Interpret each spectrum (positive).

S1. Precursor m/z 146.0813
* 116.0054 (3)
* 112.1122 (3)
* 107.0001 (3)
* 79.0215 (4)
* 76.0397 (100) (C2H6NO2+ (loss of C4H6O))
* 72.0812 (12) (C4H10N+ (loss of C2H2O3))
* 71.0496 (48) (C4H7O+ (loss of C2H5NO2))
Ion formula C6H12NO3+; adduct and structure open. Likely class: Carboxylic acids and derivatives. It comes off at 1.2 min.

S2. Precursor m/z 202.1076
* 202.1075 (100) (C9H16NO4+ (precursor))
* 184.0969 (20) (C9H14NO3+ (loss of H2O))
* 172.0546 (3)
* 156.0659 (4) (C7H10NO3+ (loss of C2H6O))
* 142.0863 (18) (C7H12NO2+ (loss of C2H4O2))
* 132.9695 (2)
* 128.9506 (5)
* 124.0756 (11) (C7H10NO+ (loss of C2H6O3))
* 116.0342 (9) (C4H6NO3+ (loss of C5H10O))
* 100.0394 (4) (C4H6NO2+)
* 98.0238 (9) (C4H4NO2+)
* 95.0493 (4) (C6H7O+)
* 73.0288 (7) (C3H5O2+)
* 70.0293 (2) (C3H4NO+)
Ion formula C9H16NO4+; adduct and structure open. Likely class: Organooxygen compounds. It comes off at 1.2 min.

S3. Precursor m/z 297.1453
* 297.1449 (100) (C14H21N2O5+ (precursor))
* 279.1336 (3) (C14H19N2O4+ (loss of H2O))
* 255.1338 (11) (C12H19N2O4+ (loss of C2H2O))
* 253.1548 (2) (C13H21N2O3+ (loss of CO2))
* 236.9840 (2)
* 232.9548 (3)
* 210.1129 (8) (C11H16NO3+ (loss of C3H5NO2))
* 194.1175 (5) (C11H16NO2+)
* 192.1020 (45) (C11H14NO2+)
* 164.9295 (1)
* 164.0708 (1)
* 126.0553 (4) (C6H8NO2+)
* 86.0966 (2) (C5H12N+)
* 84.0809 (1)
C14H21N2O5+; most likely C14H20N2O5 as [M+H]+. No structure assigned. Likely class: Carboxylic acids and derivatives. It comes off at 1.2 min.
Possible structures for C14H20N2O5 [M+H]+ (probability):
- CC(=O)NC(CCCCn1cc(O)c(=O)cc1C)C(=O)O (in silico) 0.10
- CC(=O)NC(CCCCn1ccc(=O)c(O)c1C)C(=O)O (in silico) 0.05
- CC(=O)NC(CCCCNCC(=O)c1ccco1)C(=O)O (in silico) 0.03
- not listed 0.82

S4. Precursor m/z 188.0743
* 188.0742 (100) (C8H14NO2S+ (precursor))
* 165.0067 (4)
* 164.9848 (9)
* 142.0687 (49) (C7H12NS+ (loss of CH2O2))
* 137.0121 (2)
* 116.9634 (2)
* 113.9638 (4)
* 105.0006 (15) (C3H5O2S+ (loss of C5H9N))
* 100.0216 (2)
* 86.9901 (13) (C3H3OS+)
* 86.0061 (7) (C3H4NS+)
* 84.0810 (66) (C5H10N+)
* 58.9955 (11) (C2H3S+)
* 57.0704 (7) (C4H9+)
C8H14NO2S+; most likely C8H13NO2S as [M+H]+. No structure assigned. Likely class: Carboxylic acids and derivatives. It comes off at 2.4 min.
Possible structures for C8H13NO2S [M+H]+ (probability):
- 2-butan-2-yl-4,5-dihydro-1,3-thiazole-4-carboxylic acid, CCC(C)C1=NC(C(=O)O)CS1 0.34
- CCCCC1=NC(C(=O)O)CS1 (in silico) 0.11
- not listed 0.55

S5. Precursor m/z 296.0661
* 296.0663 (30) (C8H20KNO6P+ (precursor))
* 239.1062 (3)
* 236.9928 (29) (C5H11KO6P+ (piece *CCOP(=O)([O-])OCC(O)CO))
* 169.9861 (7)
* 104.1071 (100) (C5H14NO+ choline)
* 86.0966 (15) (C5H12N+)
Best structure, with high confidence: Glycero-3-phosphocholine, C[N+](C)(C)CCOP(=O)([O-])OCC(O)CO (C8H20NO6P, [M+K]+). Likely class: Glycerophospholipids. It comes off at 0.6 min.
Possible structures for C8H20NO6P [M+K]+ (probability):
- Glycero-3-phosphocholine, C[N+](C)(C)CCOP(=O)([O-])OCC(O)CO 0.95
- not listed 0.05

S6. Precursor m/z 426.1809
* 426.1811 (11) (C18H36NO4S3+ (precursor))
* 152.9494 (7)
* 151.9837 (100) (C3H6NO2S2+)
* 124.9550 (5)
* 111.1169 (9) (C8H15+)
* 105.9781 (27) (C2H4NS2+)
* 105.0008 (8) (C3H5O2S+)
* 97.1013 (12) (C7H13+)
* 89.0059 (7) (C3H5OS+)
* 83.0858 (5) (C6H11+)
* 74.0240 (48) (C2H4NO2+)
* 71.0860 (6) (C5H11+)
* 69.0702 (8) (C5H9+)
* 61.0112 (6) (C2H5S+)
C18H36NO4S3+; most likely C18H35NO4S3 as [M+H]+. No structure assigned. Likely class: Carboxylic acids and derivatives. It comes off at 10.9 min.
Possible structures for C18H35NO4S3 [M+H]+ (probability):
- CCCCCCCCCCCCOC(=O)CCSSSCC(N)C(=O)O (in silico) 0.16
- CCCCCCCCCCCCOC(=O)C(C)SSSCC(N)C(=O)O (in silico) 0.04
- not listed 0.80

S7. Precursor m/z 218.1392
* 200.1284 (21) (C10H18NO3+ (loss of H2O))
* 177.0072 (58)
* 167.0232 (5)
* 149.0124 (52)
* 131.0017 (49)
* 125.0962 (39) (C8H13O+ (loss of C2H7NO3))
* 107.0860 (5) (C8H11+)
* 97.1013 (46) (C7H13+)
* 83.0857 (7) (C6H11+)
* 76.0396 (100) (C2H6NO2+)
* 69.0704 (5) (C5H9+)
* 67.0547 (6) (C5H7+)
* 56.9653 (5)
* 55.0548 (16) (C4H7+)
Ion formula C10H20NO4+; adduct and structure open. Likely class: Carboxylic acids and derivatives. It comes off at 5.2 min.

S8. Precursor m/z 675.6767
* 338.3419 (100) (C22H44NO+)
* 321.3154 (26) (C22H41O+)
* 303.3050 (19) (C22H39+)
* 135.1169 (15) (C10H15+)
* 121.1013 (12) (C9H13+)
* 111.1169 (14) (C8H15+)
* 109.1013 (12) (C8H13+)
* 97.1013 (26) (C7H13+)
* 95.0856 (19) (C7H11+)
* 83.0857 (27) (C6H11+)
* 81.0701 (17) (C6H9+)
* 71.0859 (11) (C5H11+)
* 69.0703 (24) (C5H9+)
* 57.0704 (17) (C4H9+)
Ion formula C44H87N2O2+; adduct and structure open. Likely class: Fatty Acyls. It comes off at 12.8 min.

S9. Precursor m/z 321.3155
* 321.3153 (100) (C22H41O+ (precursor))
* 303.3045 (17) (C22H39+ (loss of H2O))
* 135.1168 (12) (C10H15+)
* 121.1014 (10) (C9H13+)
* 111.1168 (16) (C8H15+)
* 109.1013 (17) (C8H13+)
* 97.1012 (24) (C7H13+)
* 95.0857 (28) (C7H11+)
* 83.0857 (27) (C6H11+)
* 81.0701 (20) (C6H9+)
* 69.0702 (24) (C5H9+)
* 67.0546 (11) (C5H7+)
* 57.0704 (10) (C4H9+)
* 55.0549 (9) (C4H7+)
Ion formula C22H41O+; adduct and structure open. Likely class: Fatty Acyls. May be an in-source fragment. Possibly an in-source product of S8. It comes off at 12.8 min.

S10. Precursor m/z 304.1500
* 240.1346 (37) (C11H18N3O3+ (loss of CH2O2 + H2O))
* 219.0542 (11)
* 189.1234 (17) (C8H17N2O3+)
* 173.0558 (26) (C6H9N2O4+)
* 172.0721 (9) (C6H10N3O3+)
* 149.0126 (12)
* 145.0611 (32) (C5H9N2O3+)
* 143.1181 (29) (C7H15N2O+)
* 132.1020 (59) (C6H14NO2+)
* 131.0018 (9)
* 127.0505 (21) (C5H7N2O2+)
* 86.0967 (100) (C5H12N+)
* 85.0287 (8) (C4H5O2+)
* 70.0291 (18) (C3H4NO+)
C12H22N3O6+; most likely C12H21N3O6 as [M+H]+. No structure assigned. Likely class: Polypeptides. It comes off at 1.5 min.
Possible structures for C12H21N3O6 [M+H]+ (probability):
- Asp-Gly-Leu, CC(C)CC(NC(=O)CNC(=O)C(N)CC(=O)O)C(=O)O 0.16
- Asp-Gly-Ile, CCC(C)C(NC(=O)CNC(=O)C(N)CC(=O)O)C(=O)O 0.09
- not listed 0.75

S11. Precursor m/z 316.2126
* 316.2122 (69) (C16H30NO5+ (precursor))
* 257.1385 (6) (C13H21O5+ (loss of C3H9N))
* 155.1068 (13) (C9H15O2+)
* 144.1019 (3)
* 137.0964 (8) (C9H13O+)
* 109.1014 (100) (C8H13+)
* 99.0806 (3)
* 85.0287 (18) (C4H5O2+)
* 67.0547 (2)
* 60.0813 (9) (C3H10N+)
Ion formula C16H30NO5+; adduct and structure open. Likely class: Fatty Acyls. It comes off at 3.7 min.

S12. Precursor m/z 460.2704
* 281.1388 (18) (C15H21O5+)
* 263.1288 (9) (C15H19O4+)
* 151.0758 (3)
* 133.0650 (100) (C9H9O+)
* 131.0707 (5) (C6H11O3+)
* 119.0859 (8) (C9H11+)
* 113.0598 (14) (C6H9O2+)
* 95.0492 (4) (C6H7O+)
Ion formula probably C26H38NO6+. It comes off at 10.7 min.

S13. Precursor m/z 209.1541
* 209.1540 (72) (C13H21O2+ (precursor))
* 191.1434 (22) (C13H19O+ (loss of H2O))
* 173.1327 (60) (C13H17+ (loss of 2 H2O))
* 149.1327 (22) (C11H17+ (loss of C2H4O2))
* 131.0856 (30) (C10H11+ (loss of C3H10O2))
* 109.1013 (17) (C8H13+)
* 107.0857 (41) (C8H11+)
* 97.0650 (18) (C6H9O+)
* 95.0857 (98) (C7H11+)
* 93.0701 (31) (C7H9+)
* 81.0702 (100) (C6H9+)
* 79.0546 (19) (C6H7+)
* 67.0547 (41) (C5H7+)
* 59.0371 (17)
Ion formula C13H21O2+; adduct and structure open. It comes off at 12.1 min.

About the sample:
Species: Mus musculus
MS platform: Q Exactive
Preparation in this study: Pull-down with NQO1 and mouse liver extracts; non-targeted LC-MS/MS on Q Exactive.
Material: liver extract
Dataset: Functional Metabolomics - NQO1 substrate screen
